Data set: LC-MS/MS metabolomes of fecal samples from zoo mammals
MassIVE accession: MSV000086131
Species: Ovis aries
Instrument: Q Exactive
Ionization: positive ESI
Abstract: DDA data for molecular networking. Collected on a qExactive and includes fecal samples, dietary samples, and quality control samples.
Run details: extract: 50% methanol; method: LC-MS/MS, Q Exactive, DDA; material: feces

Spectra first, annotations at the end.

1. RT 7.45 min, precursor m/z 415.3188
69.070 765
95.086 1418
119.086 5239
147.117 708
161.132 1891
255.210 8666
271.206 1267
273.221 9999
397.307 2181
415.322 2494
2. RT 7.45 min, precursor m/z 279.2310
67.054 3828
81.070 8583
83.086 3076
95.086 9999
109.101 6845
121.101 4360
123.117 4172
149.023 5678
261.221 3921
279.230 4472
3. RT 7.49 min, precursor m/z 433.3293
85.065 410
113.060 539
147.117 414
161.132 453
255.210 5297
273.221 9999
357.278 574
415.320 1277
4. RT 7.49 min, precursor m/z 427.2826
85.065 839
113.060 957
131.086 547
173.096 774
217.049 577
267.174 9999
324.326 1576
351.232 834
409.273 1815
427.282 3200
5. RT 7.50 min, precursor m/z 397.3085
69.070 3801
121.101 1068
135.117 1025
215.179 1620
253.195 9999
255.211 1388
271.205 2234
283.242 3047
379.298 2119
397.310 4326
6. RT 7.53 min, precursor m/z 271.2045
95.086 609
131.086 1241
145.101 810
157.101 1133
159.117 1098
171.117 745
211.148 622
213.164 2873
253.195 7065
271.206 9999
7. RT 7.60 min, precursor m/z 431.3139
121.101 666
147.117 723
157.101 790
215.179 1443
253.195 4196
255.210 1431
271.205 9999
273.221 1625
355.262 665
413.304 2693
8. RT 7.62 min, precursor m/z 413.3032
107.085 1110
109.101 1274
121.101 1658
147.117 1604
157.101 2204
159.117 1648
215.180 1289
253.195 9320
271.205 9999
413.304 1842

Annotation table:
1 (415.3188): The ion is C27H43O3+.
Fragment ions: 69.070 = C5H9+ | 95.086 = C7H11+ | 119.086 = C9H11+ | 147.117 = C11H15+ | 161.132 = C12H17+ | 255.210 = C19H27+ (loss of C8H16O3) | 271.206 = C19H27O+ (loss of C8H16O2) | 273.221 = C19H29O+ (loss of C8H14O2) | 415.322 = precursor
2 (279.2310): The ion is C18H31O2+.
Fragment ions: 67.054 = C5H7+ | 81.070 = C6H9+ (loss of C12H22O2) | 83.086 = C6H11+ (loss of C12H20O2) | 95.086 = C7H11+ (loss of C11H20O2) | 109.101 = C8H13+ (loss of C10H18O2) | 121.101 = C9H13+ (loss of C9H18O2) | 123.117 = C9H15+ (loss of C9H16O2) | 261.221 = C18H29O+ (loss of H2O) | 279.230 = precursor
3 (433.3293): The ion is C27H45O4+.
Fragment ions: 85.065 = C5H9O+ | 113.060 = C6H9O2+ | 147.117 = C11H15+ | 161.132 = C12H17+ | 255.210 = C19H27+ (loss of C8H18O4) | 273.221 = C19H29O+ (loss of C8H16O3) | 357.278 = C24H37O2+ (loss of C3H8O2) | 415.320 = C27H43O3+ (loss of H2O)
4 (427.2826): The ion is C27H39O4+.
Fragment ions: 85.065 = C5H9O+ | 113.060 = C6H9O2+ | 131.086 = C10H11+ | 173.096 = C12H13O+ | 217.049 = C12H9O4+ | 267.174 = C19H23O+ (loss of C8H16O3) | 351.232 = C24H31O2+ (loss of C3H8O2) | 409.273 = C27H37O3+ (loss of H2O) | 427.282 = precursor
5 (397.3085): The ion is C27H41O2+.
Fragment ions: 69.070 = C5H9+ | 121.101 = C9H13+ | 135.117 = C10H15+ | 215.179 = C16H23+ (loss of C11H18O2) | 253.195 = C19H25+ (loss of C8H16O2) | 255.211 = C19H27+ (loss of C8H14O2) | 271.205 = C19H27O+ (loss of C8H14O) | 283.242 = C21H31+ (loss of C6H10O2) | 379.298 = C27H39O+ (loss of H2O) | 397.310 = precursor
6 (271.2045): The ion is C19H27O+. May be an in-source fragment. Co-elutes with 5, which gives this ion as a fragment: possibly formed in the source.
Fragment ions: 95.086 = C7H11+ (loss of C12H16O) | 131.086 = C10H11+ (loss of C9H16O) | 145.101 = C11H13+ (loss of C8H14O) | 157.101 = C12H13+ (loss of C7H14O) | 159.117 = C12H15+ (loss of C7H12O) | 171.117 = C13H15+ (loss of C6H12O) | 211.148 = C16H19+ (loss of C3H8O) | 213.164 = C16H21+ (loss of C3H6O) | 253.195 = C19H25+ (loss of H2O) | 271.206 = precursor
7 (431.3139): Ion C27H43O4+, likely [M+H]+ of C27H42O4; structure open. Likely class: Steroids and steroid derivatives.
Fragment ions: 121.101 = C9H13+ | 147.117 = C11H15+ | 157.101 = C12H13+ | 215.179 = C16H23+ | 253.195 = C19H25+ (loss of C8H18O4) | 255.210 = C19H27+ (loss of C8H16O4) | 271.205 = C19H27O+ (loss of C8H16O3) | 273.221 = C19H29O+ (loss of C8H14O3) | 355.262 = C24H35O2+ (loss of C3H8O2) | 413.304 = C27H41O3+ (loss of H2O)
8 (413.3032): The ion is C27H41O3+. Likely class: Steroids and steroid derivatives.
Fragment ions: 107.085 = C8H11+ | 109.101 = C8H13+ | 121.101 = C9H13+ | 147.117 = C11H15+ | 157.101 = C12H13+ | 159.117 = C12H15+ | 215.180 = C16H23+ (loss of C11H18O3) | 253.195 = C19H25+ (loss of C8H16O3) | 271.205 = C19H27O+ (loss of C8H14O2) | 413.304 = precursor
